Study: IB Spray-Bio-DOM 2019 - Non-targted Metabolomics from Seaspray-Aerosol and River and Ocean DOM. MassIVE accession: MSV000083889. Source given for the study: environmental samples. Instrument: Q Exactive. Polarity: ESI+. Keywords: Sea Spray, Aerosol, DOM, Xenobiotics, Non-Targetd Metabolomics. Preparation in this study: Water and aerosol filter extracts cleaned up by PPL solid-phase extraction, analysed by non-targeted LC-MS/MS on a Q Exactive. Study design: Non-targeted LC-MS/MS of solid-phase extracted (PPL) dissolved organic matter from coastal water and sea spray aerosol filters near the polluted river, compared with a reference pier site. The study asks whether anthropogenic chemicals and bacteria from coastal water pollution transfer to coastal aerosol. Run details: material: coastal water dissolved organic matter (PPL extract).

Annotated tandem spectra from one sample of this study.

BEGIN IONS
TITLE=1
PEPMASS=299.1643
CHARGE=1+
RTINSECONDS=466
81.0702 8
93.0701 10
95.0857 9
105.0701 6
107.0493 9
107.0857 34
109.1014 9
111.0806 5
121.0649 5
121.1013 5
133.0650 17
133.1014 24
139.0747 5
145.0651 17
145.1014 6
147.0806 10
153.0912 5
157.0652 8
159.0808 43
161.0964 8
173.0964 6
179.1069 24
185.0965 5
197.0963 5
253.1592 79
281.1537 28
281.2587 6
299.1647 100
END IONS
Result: The ion is C19H23O3+.
Peaks:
  m/z 81.0702 C6H9+
  m/z 93.0701 C7H9+
  m/z 95.0857 C7H11+
  m/z 105.0701 C8H9+ (loss of C11H14O3)
  m/z 107.0493 C7H7O+ (loss of C12H16O2)
  m/z 107.0857 C8H11+ (loss of C11H12O3)
  m/z 109.1014 C8H13+ (loss of C11H10O3)
  m/z 111.0806 C7H11O+ (loss of C12H12O2)
  m/z 121.0649 C8H9O+ (loss of C11H14O2)
  m/z 121.1013 C9H13+ (loss of C10H10O3)
  m/z 133.0650 C9H9O+ (loss of C10H14O2)
  m/z 139.0747 C8H11O2+ (loss of C11H12O)
  m/z 145.0651 C10H9O+ (loss of C9H14O2)
  m/z 145.1014 C11H13+ (loss of C8H10O3)
  m/z 147.0806 C10H11O+ (loss of C9H12O2)
  m/z 153.0912 C9H13O2+ (loss of C10H10O)
  m/z 157.0652 C11H9O+ (loss of C8H14O2)
  m/z 159.0808 C11H11O+ (loss of C8H12O2)
  m/z 161.0964 C11H13O+ (loss of C8H10O2)
  m/z 173.0964 C12H13O+ (loss of C7H10O2)
  m/z 179.1069 C11H15O2+ (loss of C8H8O)
  m/z 185.0965 C13H13O+ (loss of C6H10O2)
  m/z 197.0963 C14H13O+ (loss of C5H10O2)
  m/z 253.1592 C18H21O+ (loss of CH2O2)
  m/z 281.1537 C19H21O2+ (loss of H2O)
  m/z 299.1647 precursor

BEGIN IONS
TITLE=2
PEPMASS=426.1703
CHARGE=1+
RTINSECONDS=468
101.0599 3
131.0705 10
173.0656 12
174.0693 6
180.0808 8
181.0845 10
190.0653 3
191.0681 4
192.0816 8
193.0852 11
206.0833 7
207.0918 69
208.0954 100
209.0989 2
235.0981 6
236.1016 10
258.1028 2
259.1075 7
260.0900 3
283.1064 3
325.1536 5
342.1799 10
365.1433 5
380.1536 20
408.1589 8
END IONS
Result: Unassigned.

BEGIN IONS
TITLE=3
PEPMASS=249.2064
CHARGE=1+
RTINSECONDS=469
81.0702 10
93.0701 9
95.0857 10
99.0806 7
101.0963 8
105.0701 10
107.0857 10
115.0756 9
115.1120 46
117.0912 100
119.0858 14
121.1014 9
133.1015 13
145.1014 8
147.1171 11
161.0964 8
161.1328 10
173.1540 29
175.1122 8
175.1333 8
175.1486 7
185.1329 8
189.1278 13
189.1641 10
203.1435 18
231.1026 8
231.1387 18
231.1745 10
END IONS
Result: Ion C13H29O4+, likely [M+H]+ of C13H28O4; structure open. Likely class: Organooxygen compounds.
Peaks:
  m/z 81.0702 C6H9+ (loss of C7H20O4)
  m/z 93.0701 C7H9+ (loss of C6H20O4)
  m/z 95.0857 C7H11+ (loss of C6H18O4)
  m/z 99.0806 C6H11O+ (loss of C7H18O3)
  m/z 101.0963 C6H13O+ (loss of C7H16O3)
  m/z 105.0701 C8H9+ (loss of C5H20O4)
  m/z 107.0857 C8H11+ (loss of C5H18O4)
  m/z 115.0756 C6H11O2+ (loss of C7H18O2)
  m/z 115.1120 C7H15O+ (loss of C6H14O3)
  m/z 117.0912 C6H13O2+ (loss of C7H16O2)
  m/z 119.0858 C9H11+ (loss of C4H18O4)
  m/z 121.1014 C9H13+ (loss of C4H16O4)
  m/z 147.1171 C11H15+ (loss of C2H14O4)
  m/z 161.1328 C12H17+ (loss of CH12O4)
  m/z 173.1540 C10H21O2+ (loss of C3H8O2)
  m/z 175.1333 C9H19O3+ (loss of C4H10O)

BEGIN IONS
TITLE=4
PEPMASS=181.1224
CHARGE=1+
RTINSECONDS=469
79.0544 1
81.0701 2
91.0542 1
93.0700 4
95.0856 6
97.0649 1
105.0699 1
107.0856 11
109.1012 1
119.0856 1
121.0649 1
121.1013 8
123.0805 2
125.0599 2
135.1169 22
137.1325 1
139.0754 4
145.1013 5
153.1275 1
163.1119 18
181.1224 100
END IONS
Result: [M+H]+ of Dihydroactinidiolide (C11H16O2); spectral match. C12=CC(=O)OC1(C)CCCC2(C)C.
Peaks:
  m/z 79.0544 C6H7+ (loss of C5H10O2)
  m/z 81.0701 C6H9+ (loss of C5H8O2)
  m/z 91.0542 C7H7+ (loss of C4H10O2)
  m/z 93.0700 C7H9+ (loss of C4H8O2)
  m/z 95.0856 C7H11+ (loss of C4H6O2)
  m/z 97.0649 C6H9O+ (loss of C5H8O)
  m/z 105.0699 C8H9+ (loss of C3H8O2)
  m/z 107.0856 C8H11+ (loss of C3H6O2)
  m/z 109.1012 C8H13+ (loss of C3H4O2)
  m/z 119.0856 C9H11+ (loss of C2H6O2)
  m/z 121.0649 C8H9O+ (loss of C3H8O)
  m/z 121.1013 C9H13+ (loss of C2H4O2)
  m/z 123.0805 C8H11O+ (loss of C3H6O)
  m/z 125.0599 C7H9O2+ (loss of C4H8)
  m/z 135.1169 C10H15+ (loss of CH2O2)
  m/z 137.1325 C10H17+ (loss of CO2)
  m/z 139.0754 C8H11O2+ (loss of C3H6)
  m/z 145.1013 C11H13+ (loss of 2 H2O)
  m/z 153.1275 C10H17O+ (loss of CO)
  m/z 163.1119 C11H15O+ (loss of H2O)
  m/z 181.1224 precursor

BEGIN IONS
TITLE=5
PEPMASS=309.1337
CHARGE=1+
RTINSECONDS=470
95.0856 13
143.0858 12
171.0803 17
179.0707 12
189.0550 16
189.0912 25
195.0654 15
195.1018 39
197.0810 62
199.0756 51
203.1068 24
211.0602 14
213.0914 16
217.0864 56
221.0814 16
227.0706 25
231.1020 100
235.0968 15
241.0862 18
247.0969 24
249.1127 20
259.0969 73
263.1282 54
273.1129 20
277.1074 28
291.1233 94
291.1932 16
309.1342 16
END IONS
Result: Ion C16H21O6+, likely [M+H]+ of C16H20O6; structure open. Likely class: Prenol lipids.
Peaks:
  m/z 95.0856 C7H11+
  m/z 143.0858 C11H11+ (loss of C5H10O6)
  m/z 171.0803 C12H11O+ (loss of C4H10O5)
  m/z 179.0707 C10H11O3+ (loss of C6H10O3)
  m/z 189.0550 C11H9O3+ (loss of C5H12O3)
  m/z 189.0912 C12H13O2+ (loss of C4H8O4)
  m/z 195.0654 C10H11O4+ (loss of C6H10O2)
  m/z 195.1018 C11H15O3+ (loss of C5H6O3)
  m/z 197.0810 C10H13O4+ (loss of C6H8O2)
  m/z 199.0756 C13H11O2+ (loss of C3H10O4)
  m/z 203.1068 C13H15O2+ (loss of C3H6O4)
  m/z 211.0602 C10H11O5+ (loss of C6H10O)
  m/z 213.0914 C14H13O2+ (loss of C2H8O4)
  m/z 217.0864 C13H13O3+ (loss of C3H8O3)
  m/z 221.0814 C12H13O4+ (loss of C4H8O2)
  m/z 227.0706 C14H11O3+ (loss of C2H10O3)
  m/z 231.1020 C14H15O3+ (loss of C2H6O3)
  m/z 235.0968 C13H15O4+ (loss of C3H6O2)
  m/z 241.0862 C15H13O3+ (loss of CH8O3)
  m/z 247.0969 C14H15O4+ (loss of C2H6O2)
  m/z 249.1127 C14H17O4+ (loss of C2H4O2)
  m/z 259.0969 C15H15O4+ (loss of CH6O2)
  m/z 263.1282 C15H19O4+ (loss of CH2O2)
  m/z 273.1129 C16H17O4+ (loss of 2 H2O)
  m/z 277.1074 C15H17O5+ (loss of CH4O)
  m/z 291.1233 C16H19O5+ (loss of H2O)
  m/z 309.1342 precursor
Ranked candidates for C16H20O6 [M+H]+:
  COC1=C(OC)C(=O)C(CCC2(C)CCC(=O)O2)=C(C)C1=O (30%)
  COC1=C(OC)C(=O)C(CC=C(C)CCC(=O)O)=C(C)C1=O (17%)
  COCC12C(=O)C(OC)=CC(=O)C1CC=C(C)C2CC(=O)O (9%)
  C=CCC1=C(C(C)(C)CC(=O)O)C(=O)C(OC)=C(OC)C1=O (4%)
  other (40%)

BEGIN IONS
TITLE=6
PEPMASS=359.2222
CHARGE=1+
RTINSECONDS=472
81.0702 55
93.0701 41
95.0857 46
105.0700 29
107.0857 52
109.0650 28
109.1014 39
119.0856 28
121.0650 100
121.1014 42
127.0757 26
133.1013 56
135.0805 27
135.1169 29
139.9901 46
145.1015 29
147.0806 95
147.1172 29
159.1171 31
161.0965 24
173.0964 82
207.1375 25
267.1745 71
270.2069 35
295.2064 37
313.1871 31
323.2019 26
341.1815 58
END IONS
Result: The ion is C22H31O4+. Likely class: Steroids and steroid derivatives.
Peaks:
  m/z 81.0702 C6H9+
  m/z 93.0701 C7H9+
  m/z 95.0857 C7H11+
  m/z 105.0700 C8H9+
  m/z 107.0857 C8H11+
  m/z 109.0650 C7H9O+
  m/z 109.1014 C8H13+
  m/z 119.0856 C9H11+
  m/z 121.0650 C8H9O+
  m/z 121.1014 C9H13+
  m/z 127.0757 C7H11O2+
  m/z 135.0805 C9H11O+
  m/z 135.1169 C10H15+
  m/z 145.1015 C11H13+
  m/z 147.0806 C10H11O+
  m/z 147.1172 C11H15+
  m/z 159.1171 C12H15+
  m/z 161.0965 C11H13O+ (loss of C11H18O3)
  m/z 173.0964 C12H13O+ (loss of C10H18O3)
  m/z 207.1375 C13H19O2+ (loss of C9H12O2)
  m/z 267.1745 C19H23O+ (loss of C3H8O3)
  m/z 295.2064 C21H27O+ (loss of CH2O2 + H2O)
  m/z 323.2019 C22H27O2+ (loss of 2 H2O)

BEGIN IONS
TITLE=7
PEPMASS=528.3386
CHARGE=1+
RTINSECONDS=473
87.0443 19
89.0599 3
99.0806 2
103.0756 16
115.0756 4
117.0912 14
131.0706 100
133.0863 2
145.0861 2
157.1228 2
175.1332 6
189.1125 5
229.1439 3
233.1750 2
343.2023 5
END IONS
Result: Ion C24H50NO11+, likely [M+NH4]+ of C24H46O11; structure open.
Peaks:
  m/z 87.0443 C4H7O2+
  m/z 103.0756 C5H11O2+
  m/z 117.0912 C6H13O2+
  m/z 131.0706 C6H11O3+
  m/z 175.1332 C9H19O3+
  m/z 189.1125 C9H17O4+

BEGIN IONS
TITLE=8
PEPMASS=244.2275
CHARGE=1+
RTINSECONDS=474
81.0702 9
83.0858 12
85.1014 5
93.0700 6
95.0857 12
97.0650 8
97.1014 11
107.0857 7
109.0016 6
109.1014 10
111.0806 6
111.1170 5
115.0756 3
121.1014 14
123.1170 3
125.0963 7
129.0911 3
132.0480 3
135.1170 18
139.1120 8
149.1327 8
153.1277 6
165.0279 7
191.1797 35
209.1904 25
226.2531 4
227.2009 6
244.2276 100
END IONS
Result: The ion is C14H30NO2+.
Peaks:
  m/z 81.0702 C6H9+ (loss of C8H21NO2)
  m/z 83.0858 C6H11+ (loss of C8H19NO2)
  m/z 85.1014 C6H13+ (loss of C8H17NO2)
  m/z 93.0700 C7H9+ (loss of C7H21NO2)
  m/z 95.0857 C7H11+ (loss of C7H19NO2)
  m/z 97.0650 C6H9O+ (loss of C8H21NO)
  m/z 97.1014 C7H13+ (loss of C7H17NO2)
  m/z 107.0857 C8H11+ (loss of C6H19NO2)
  m/z 109.1014 C8H13+ (loss of C6H17NO2)
  m/z 111.0806 C7H11O+ (loss of C7H19NO)
  m/z 111.1170 C8H15+ (loss of C6H15NO2)
  m/z 115.0756 C6H11O2+ (loss of C8H19N)
  m/z 121.1014 C9H13+ (loss of C5H17NO2)
  m/z 123.1170 C9H15+ (loss of C5H15NO2)
  m/z 125.0963 C8H13O+ (loss of C6H17NO)
  m/z 129.0911 C7H13O2+ (loss of C7H17N)
  m/z 149.1327 C11H17+ (loss of C3H13NO2)
  m/z 191.1797 C14H23+ (loss of 2 H2O + NH3)
  m/z 209.1904 C14H25O+ (loss of H2O + NH3)
  m/z 227.2009 C14H27O2+ (loss of NH3)
  m/z 244.2276 precursor

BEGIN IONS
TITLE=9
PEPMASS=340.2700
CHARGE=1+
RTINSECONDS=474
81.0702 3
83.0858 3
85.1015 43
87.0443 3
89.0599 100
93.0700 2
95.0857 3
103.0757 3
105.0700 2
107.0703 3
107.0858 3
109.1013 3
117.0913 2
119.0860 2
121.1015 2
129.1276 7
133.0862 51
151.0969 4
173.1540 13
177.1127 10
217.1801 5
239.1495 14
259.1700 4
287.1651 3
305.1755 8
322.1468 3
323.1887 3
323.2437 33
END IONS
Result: Ion C16H38NO6+, likely [M+NH4]+ of C16H34O6; structure open. Likely class: Organooxygen compounds.
Peaks:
  m/z 85.1015 C6H13+
  m/z 89.0599 C4H9O2+
  m/z 129.1276 C8H17O+
  m/z 173.1540 C10H21O2+ (loss of C6H17NO4)
  m/z 177.1127 C8H17O4+ (loss of C8H21NO2)
  m/z 239.1495 C10H23O6+ (loss of C6H15N)
  m/z 323.2437 C16H35O6+ (loss of NH3)
Ranked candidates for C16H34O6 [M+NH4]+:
  2-[2-[2-[2-(2-hexoxyethoxy)ethoxy]ethoxy]ethoxy]ethanol, CCCCCCOCCOCCOCCOCCOCCO (30%)
  CC(C)CCCOCCOCCOCCOCCOCCO (12%)
  CCC(C)CCOCCOCCOCCOCCOCCO (11%)
  other (47%)

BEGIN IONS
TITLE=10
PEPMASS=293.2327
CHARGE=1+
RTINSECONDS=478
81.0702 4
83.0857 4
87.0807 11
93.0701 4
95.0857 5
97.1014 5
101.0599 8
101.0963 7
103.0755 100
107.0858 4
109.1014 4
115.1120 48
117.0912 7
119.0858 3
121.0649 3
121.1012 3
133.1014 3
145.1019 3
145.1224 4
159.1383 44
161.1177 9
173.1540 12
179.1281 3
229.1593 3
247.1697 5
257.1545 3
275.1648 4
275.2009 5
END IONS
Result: Ion C15H33O5+, likely [M+H]+ of C15H32O5; structure open.
Peaks:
  m/z 87.0807 C5H11O+
  m/z 95.0857 C7H11+ (loss of C8H22O5)
  m/z 97.1014 C7H13+ (loss of C8H20O5)
  m/z 101.0599 C5H9O2+ (loss of C10H24O3)
  m/z 101.0963 C6H13O+ (loss of C9H20O4)
  m/z 103.0755 C5H11O2+ (loss of C10H22O3)
  m/z 115.1120 C7H15O+ (loss of C8H18O4)
  m/z 117.0912 C6H13O2+ (loss of C9H20O3)
  m/z 145.1224 C8H17O2+ (loss of C7H16O3)
  m/z 159.1383 C9H19O2+ (loss of C6H14O3)
  m/z 161.1177 C8H17O3+ (loss of C7H16O2)
  m/z 173.1540 C10H21O2+ (loss of C5H12O3)

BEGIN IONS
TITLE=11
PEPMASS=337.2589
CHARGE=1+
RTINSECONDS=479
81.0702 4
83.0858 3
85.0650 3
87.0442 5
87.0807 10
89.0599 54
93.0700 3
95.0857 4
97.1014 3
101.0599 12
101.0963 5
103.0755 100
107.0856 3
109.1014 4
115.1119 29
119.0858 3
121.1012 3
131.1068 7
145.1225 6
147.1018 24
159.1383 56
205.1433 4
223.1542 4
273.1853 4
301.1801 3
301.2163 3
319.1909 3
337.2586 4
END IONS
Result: Ion C17H37O6+, likely [M+H]+ of C17H36O6; structure open.
Peaks:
  m/z 81.0702 C6H9+
  m/z 87.0442 C4H7O2+
  m/z 87.0807 C5H11O+
  m/z 89.0599 C4H9O2+
  m/z 95.0857 C7H11+
  m/z 101.0599 C5H9O2+
  m/z 101.0963 C6H13O+
  m/z 103.0755 C5H11O2+
  m/z 115.1119 C7H15O+
  m/z 131.1068 C7H15O2+
  m/z 145.1225 C8H17O2+ (loss of C9H20O4)
  m/z 147.1018 C7H15O3+ (loss of C10H22O3)
  m/z 159.1383 C9H19O2+ (loss of C8H18O4)
  m/z 205.1433 C10H21O4+ (loss of C7H16O2)
  m/z 337.2586 precursor

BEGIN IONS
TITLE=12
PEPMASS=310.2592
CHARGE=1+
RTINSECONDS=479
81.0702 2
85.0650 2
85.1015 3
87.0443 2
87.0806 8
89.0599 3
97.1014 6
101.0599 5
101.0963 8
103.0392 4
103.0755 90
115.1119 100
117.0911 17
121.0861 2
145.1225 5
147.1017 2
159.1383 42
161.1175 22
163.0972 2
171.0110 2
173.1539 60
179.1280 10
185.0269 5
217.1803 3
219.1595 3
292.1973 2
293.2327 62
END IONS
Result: Ion C15H36NO5+, likely [M+NH4]+ of C15H32O5; structure open.
Peaks:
  m/z 87.0806 C5H11O+
  m/z 97.1014 C7H13+
  m/z 101.0599 C5H9O2+
  m/z 101.0963 C6H13O+
  m/z 103.0392 C4H7O3+
  m/z 103.0755 C5H11O2+
  m/z 115.1119 C7H15O+ (loss of C8H21NO4)
  m/z 117.0911 C6H13O2+ (loss of C9H23NO3)
  m/z 145.1225 C8H17O2+ (loss of C7H19NO3)
  m/z 159.1383 C9H19O2+ (loss of C6H17NO3)
  m/z 161.1175 C8H17O3+ (loss of C7H19NO2)
  m/z 179.1280 C8H19O4+ (loss of C7H17NO)
  m/z 293.2327 C15H33O5+ (loss of NH3)
Ranked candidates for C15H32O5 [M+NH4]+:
  CCCCOCCCOCCCOCCOCCCO (in silico) (7%)
  CCCCOCCCOCCCOCCOCCOC (in silico) (4%)
  other (89%)

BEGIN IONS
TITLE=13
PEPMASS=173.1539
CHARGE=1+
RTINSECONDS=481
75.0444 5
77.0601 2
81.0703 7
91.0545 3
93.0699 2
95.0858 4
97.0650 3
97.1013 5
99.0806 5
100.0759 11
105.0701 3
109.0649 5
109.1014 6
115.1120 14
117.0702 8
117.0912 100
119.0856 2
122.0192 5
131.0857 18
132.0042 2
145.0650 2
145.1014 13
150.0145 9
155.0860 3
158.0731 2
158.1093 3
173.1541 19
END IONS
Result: Ion C10H21O2+, likely [M+H]+ of C10H20O2; structure open.
Peaks:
  m/z 75.0444 C3H7O2+ (loss of C7H14)
  m/z 81.0703 C6H9+ (loss of C4H12O2)
  m/z 97.1013 C7H13+ (loss of C3H8O2)
  m/z 99.0806 C6H11O+ (loss of C4H10O)
  m/z 109.1014 C8H13+ (loss of C2H8O2)
  m/z 115.1120 C7H15O+ (loss of C3H6O)
  m/z 117.0912 C6H13O2+ (loss of C4H8)
  m/z 173.1541 precursor

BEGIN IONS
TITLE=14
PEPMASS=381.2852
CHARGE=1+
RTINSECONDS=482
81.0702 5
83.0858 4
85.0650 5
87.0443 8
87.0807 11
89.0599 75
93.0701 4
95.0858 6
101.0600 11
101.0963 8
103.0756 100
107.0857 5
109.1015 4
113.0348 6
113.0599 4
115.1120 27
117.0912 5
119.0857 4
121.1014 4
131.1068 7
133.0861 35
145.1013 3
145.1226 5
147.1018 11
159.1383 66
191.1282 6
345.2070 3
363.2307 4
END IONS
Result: Ion C19H41O7+, likely [M+H]+ of C19H40O7; structure open.
Peaks:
  m/z 81.0702 C6H9+
  m/z 83.0858 C6H11+
  m/z 85.0650 C5H9O+
  m/z 87.0443 C4H7O2+
  m/z 87.0807 C5H11O+
  m/z 89.0599 C4H9O2+
  m/z 93.0701 C7H9+
  m/z 95.0858 C7H11+
  m/z 101.0600 C5H9O2+
  m/z 101.0963 C6H13O+
  m/z 103.0756 C5H11O2+
  m/z 107.0857 C8H11+
  m/z 109.1015 C8H13+
  m/z 115.1120 C7H15O+
  m/z 117.0912 C6H13O2+
  m/z 119.0857 C9H11+
  m/z 121.1014 C9H13+
  m/z 131.1068 C7H15O2+
  m/z 145.1226 C8H17O2+
  m/z 147.1018 C7H15O3+
  m/z 159.1383 C9H19O2+
  m/z 191.1282 C9H19O4+ (loss of C10H22O3)

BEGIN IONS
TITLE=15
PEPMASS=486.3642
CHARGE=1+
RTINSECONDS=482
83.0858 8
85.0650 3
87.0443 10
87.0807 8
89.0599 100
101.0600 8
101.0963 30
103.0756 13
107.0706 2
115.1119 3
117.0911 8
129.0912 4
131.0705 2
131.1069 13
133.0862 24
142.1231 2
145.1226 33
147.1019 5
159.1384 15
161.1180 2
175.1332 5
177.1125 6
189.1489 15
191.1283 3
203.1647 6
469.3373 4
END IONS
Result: Ion C23H52NO9+, likely [M+NH4]+ of C23H48O9; structure open.
Peaks:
  m/z 83.0858 C6H11+
  m/z 87.0443 C4H7O2+
  m/z 87.0807 C5H11O+
  m/z 89.0599 C4H9O2+
  m/z 101.0600 C5H9O2+
  m/z 101.0963 C6H13O+
  m/z 103.0756 C5H11O2+
  m/z 117.0911 C6H13O2+
  m/z 131.1069 C7H15O2+
  m/z 145.1226 C8H17O2+
  m/z 147.1019 C7H15O3+
  m/z 159.1384 C9H19O2+
  m/z 175.1332 C9H19O3+
  m/z 177.1125 C8H17O4+
  m/z 189.1489 C10H21O3+
  m/z 203.1647 C11H23O3+
  m/z 469.3373 C23H49O9+ (loss of NH3)
Ranked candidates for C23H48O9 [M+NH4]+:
  CCCCOCCOCCOCCOCCOCCOCCOCCOCCOC(C)C (11%)
  CCCCOCCOCCOCCOCCOCC(O)COCCOCCOCCCC (6%)
  CCCCOCCOCCOCCOCCOCCOCCOCCOCCOCCC (in silico) (3%)
  other (80%)

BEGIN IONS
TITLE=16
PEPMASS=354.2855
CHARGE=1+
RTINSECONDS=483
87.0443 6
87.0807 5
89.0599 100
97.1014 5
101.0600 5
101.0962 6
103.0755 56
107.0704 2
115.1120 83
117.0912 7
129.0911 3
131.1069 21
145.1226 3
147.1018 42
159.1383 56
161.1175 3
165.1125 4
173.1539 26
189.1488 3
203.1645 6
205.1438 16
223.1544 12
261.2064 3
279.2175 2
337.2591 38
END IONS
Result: Ion C17H40NO6+, likely [M+NH4]+ of C17H36O6; structure open.
Peaks:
  m/z 87.0443 C4H7O2+
  m/z 87.0807 C5H11O+
  m/z 89.0599 C4H9O2+
  m/z 97.1014 C7H13+
  m/z 101.0600 C5H9O2+
  m/z 101.0962 C6H13O+
  m/z 103.0755 C5H11O2+
  m/z 115.1120 C7H15O+
  m/z 117.0912 C6H13O2+
  m/z 131.1069 C7H15O2+
  m/z 147.1018 C7H15O3+
  m/z 159.1383 C9H19O2+ (loss of C8H21NO4)
  m/z 165.1125 C7H17O4+ (loss of C10H23NO2)
  m/z 173.1539 C10H21O2+ (loss of C7H19NO4)
  m/z 223.1544 C10H23O5+ (loss of C7H17NO)
  m/z 337.2591 C17H37O6+ (loss of NH3)

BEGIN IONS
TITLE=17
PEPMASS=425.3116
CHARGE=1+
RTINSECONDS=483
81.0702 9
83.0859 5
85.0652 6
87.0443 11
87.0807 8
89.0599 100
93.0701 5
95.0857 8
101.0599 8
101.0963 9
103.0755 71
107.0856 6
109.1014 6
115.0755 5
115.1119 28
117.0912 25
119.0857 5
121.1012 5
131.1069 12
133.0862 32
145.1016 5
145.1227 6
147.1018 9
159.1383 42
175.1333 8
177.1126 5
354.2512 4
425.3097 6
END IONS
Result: Ion C21H45O8+, likely [M+H]+ of C21H44O8; structure open. Likely class: Organooxygen compounds.
Peaks:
  m/z 81.0702 C6H9+
  m/z 83.0859 C6H11+
  m/z 85.0652 C5H9O+
  m/z 87.0443 C4H7O2+
  m/z 87.0807 C5H11O+
  m/z 89.0599 C4H9O2+
  m/z 93.0701 C7H9+
  m/z 95.0857 C7H11+
  m/z 101.0599 C5H9O2+
  m/z 101.0963 C6H13O+
  m/z 103.0755 C5H11O2+
  m/z 107.0856 C8H11+
  m/z 109.1014 C8H13+
  m/z 115.0755 C6H11O2+
  m/z 115.1119 C7H15O+
  m/z 117.0912 C6H13O2+
  m/z 119.0857 C9H11+
  m/z 121.1012 C9H13+
  m/z 131.1069 C7H15O2+
  m/z 145.1016 C11H13+
  m/z 145.1227 C8H17O2+
  m/z 147.1018 C7H15O3+
  m/z 159.1383 C9H19O2+
  m/z 175.1333 C9H19O3+
  m/z 177.1126 C8H17O4+
  m/z 425.3097 precursor
Ranked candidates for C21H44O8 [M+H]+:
  CCCCOCCOCCOCCOCCOCCOCCOCCOC(C)C (7%)
  CCCCOCCOCCOCCOCCOCCOCCOCCOCCC (in silico) (6%)
  other (87%)

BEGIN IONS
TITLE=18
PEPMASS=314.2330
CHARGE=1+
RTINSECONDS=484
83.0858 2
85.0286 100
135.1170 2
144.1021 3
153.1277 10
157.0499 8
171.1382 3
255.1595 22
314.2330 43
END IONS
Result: Lipid: CAR 10:1 (C17H31NO4, [M+H]+).
Peaks:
  m/z 85.0286 C4H5O2+
  m/z 153.1277 C10H17O+ (loss of C7H15NO3)
  m/z 157.0499 C7H9O4+ (loss of C10H23N)
  m/z 255.1595 C14H23O4+ (loss of C3H9N)
  m/z 314.2330 precursor

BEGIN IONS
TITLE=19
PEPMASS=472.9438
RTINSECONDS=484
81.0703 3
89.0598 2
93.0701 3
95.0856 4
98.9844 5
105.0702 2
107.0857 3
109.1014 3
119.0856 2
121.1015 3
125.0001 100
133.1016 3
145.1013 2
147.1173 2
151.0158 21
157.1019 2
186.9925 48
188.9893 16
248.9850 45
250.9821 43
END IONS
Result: Unknown.

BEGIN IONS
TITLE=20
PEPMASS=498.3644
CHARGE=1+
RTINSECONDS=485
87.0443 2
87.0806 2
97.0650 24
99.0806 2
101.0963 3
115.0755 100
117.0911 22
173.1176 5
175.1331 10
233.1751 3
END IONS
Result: Ion C24H52NO9+, likely [M+NH4]+ of C24H48O9; structure open.
Peaks:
  m/z 97.0650 C6H9O+
  m/z 115.0755 C6H11O2+
  m/z 117.0911 C6H13O2+
  m/z 173.1176 C9H17O3+
  m/z 175.1331 C9H19O3+

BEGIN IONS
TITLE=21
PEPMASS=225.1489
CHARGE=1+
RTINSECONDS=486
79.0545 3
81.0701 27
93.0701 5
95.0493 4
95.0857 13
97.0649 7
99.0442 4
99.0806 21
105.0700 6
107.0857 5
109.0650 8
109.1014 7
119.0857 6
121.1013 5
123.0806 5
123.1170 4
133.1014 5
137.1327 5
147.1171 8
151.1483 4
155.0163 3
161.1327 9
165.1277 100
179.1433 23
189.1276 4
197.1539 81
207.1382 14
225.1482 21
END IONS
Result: The ion is C13H21O3+.
Peaks:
  m/z 81.0701 C6H9+ (loss of C7H12O3)
  m/z 93.0701 C7H9+ (loss of C6H12O3)
  m/z 95.0857 C7H11+ (loss of C6H10O3)
  m/z 97.0649 C6H9O+ (loss of C7H12O2)
  m/z 99.0442 C5H7O2+ (loss of C8H14O)
  m/z 99.0806 C6H11O+ (loss of C7H10O2)
  m/z 105.0700 C8H9+ (loss of C5H12O3)
  m/z 107.0857 C8H11+ (loss of C5H10O3)
  m/z 109.0650 C7H9O+ (loss of C6H12O2)
  m/z 109.1014 C8H13+ (loss of C5H8O3)
  m/z 119.0857 C9H11+ (loss of C4H10O3)
  m/z 121.1013 C9H13+ (loss of C4H8O3)
  m/z 123.0806 C8H11O+ (loss of C5H10O2)
  m/z 137.1327 C10H17+ (loss of C3H4O3)
  m/z 147.1171 C11H15+ (loss of C2H6O3)
  m/z 151.1483 C11H19+ (loss of C2H2O3)
  m/z 161.1327 C12H17+ (loss of CH2O2 + H2O)
  m/z 165.1277 C11H17O+ (loss of C2H4O2)
  m/z 179.1433 C12H19O+ (loss of CH2O2)
  m/z 189.1276 C13H17O+ (loss of 2 H2O)
  m/z 197.1539 C12H21O2+ (loss of CO)
  m/z 207.1382 C13H19O2+ (loss of H2O)
  m/z 225.1482 precursor

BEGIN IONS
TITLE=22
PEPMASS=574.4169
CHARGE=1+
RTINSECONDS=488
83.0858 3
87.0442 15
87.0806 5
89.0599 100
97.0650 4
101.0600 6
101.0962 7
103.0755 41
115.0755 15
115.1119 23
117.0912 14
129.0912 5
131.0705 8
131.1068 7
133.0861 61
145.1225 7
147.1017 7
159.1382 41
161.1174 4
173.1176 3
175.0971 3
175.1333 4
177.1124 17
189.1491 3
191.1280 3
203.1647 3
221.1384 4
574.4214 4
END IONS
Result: Ion C27H60NO11+, likely [M+NH4]+ of C27H56O11; structure open.
Peaks:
  m/z 87.0442 C4H7O2+
  m/z 87.0806 C5H11O+
  m/z 89.0599 C4H9O2+
  m/z 101.0600 C5H9O2+
  m/z 101.0962 C6H13O+
  m/z 103.0755 C5H11O2+
  m/z 115.0755 C6H11O2+
  m/z 115.1119 C7H15O+
  m/z 117.0912 C6H13O2+
  m/z 129.0912 C7H13O2+
  m/z 131.0705 C6H11O3+
  m/z 131.1068 C7H15O2+
  m/z 145.1225 C8H17O2+
  m/z 147.1017 C7H15O3+
  m/z 159.1382 C9H19O2+
  m/z 177.1124 C8H17O4+
  m/z 221.1384 C10H21O5+
  m/z 574.4214 precursor
